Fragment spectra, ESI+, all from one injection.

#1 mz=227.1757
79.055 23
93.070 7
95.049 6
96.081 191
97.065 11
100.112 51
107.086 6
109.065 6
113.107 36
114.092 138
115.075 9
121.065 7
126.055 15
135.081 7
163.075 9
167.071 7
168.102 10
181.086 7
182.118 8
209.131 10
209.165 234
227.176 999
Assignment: The ion is C12H23N2O2+. Confidence 0.99. Retention time: 2.2 min.
Peaks: 79.055 C6H7+ (C6H16N2O2 lost); 96.081 C6H10N+ (C6H13NO2 lost); 97.065 C6H9O+ (C6H14N2O lost); 100.112 C6H14N+ (C6H9NO2 lost); 113.107 C6H13N2+ (C6H10O2 lost); 114.092 C6H12NO+ (C6H11NO lost); 126.055 C6H8NO2+ (C6H15N lost); 168.102 C9H14NO2+ (C3H9N lost); 209.165 C12H21N2O+ (H2O lost); 227.176 precursor

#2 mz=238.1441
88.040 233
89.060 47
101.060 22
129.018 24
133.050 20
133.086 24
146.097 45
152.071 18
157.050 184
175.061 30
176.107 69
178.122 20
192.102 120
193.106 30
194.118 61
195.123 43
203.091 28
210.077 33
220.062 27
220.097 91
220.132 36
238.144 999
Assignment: C13H20NO3+; most likely C13H19NO3 as [M+H]+. No structure assigned. Confidence 0.93. Retention time: 2.3 min.
Peaks: 88.040 C3H6NO2+ (C10H14O lost); 101.060 C5H9O2+ (C8H11NO lost); 146.097 C10H12N+ (C3H8O3 lost); 152.071 C8H10NO2+ (C5H10O lost); 176.107 C11H14NO+ (C2H6O2 lost); 178.122 C11H16NO+ (C2H4O2 lost); 192.102 C11H14NO2+ (C2H6O lost); 194.118 C11H16NO2+ (C2H4O lost); 238.144 precursor

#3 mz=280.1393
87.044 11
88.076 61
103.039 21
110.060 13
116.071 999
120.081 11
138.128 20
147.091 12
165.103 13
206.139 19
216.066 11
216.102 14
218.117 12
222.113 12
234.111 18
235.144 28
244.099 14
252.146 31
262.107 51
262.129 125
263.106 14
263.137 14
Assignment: Ion formula probably C11H22NO7+. Confidence 0.81. Retention time: 2.3 min.
Peaks: 88.076 C4H10NO+ (C7H12O6 lost); 116.071 C5H10NO2+ (C6H12O5 lost); 262.129 C11H20NO6+ (H2O lost)

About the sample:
Source given for the study: environmental samples
Instrument: Q Exactive
Study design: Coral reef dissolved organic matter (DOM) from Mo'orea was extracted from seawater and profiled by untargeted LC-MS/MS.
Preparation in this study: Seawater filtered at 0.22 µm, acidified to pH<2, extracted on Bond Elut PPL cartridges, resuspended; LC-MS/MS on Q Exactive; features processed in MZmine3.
Material: seawater DOM (PPL extract)
Method: Q Exactive LC-MS/MS, PPL extract
Setting: coral reef, Mo'orea
Data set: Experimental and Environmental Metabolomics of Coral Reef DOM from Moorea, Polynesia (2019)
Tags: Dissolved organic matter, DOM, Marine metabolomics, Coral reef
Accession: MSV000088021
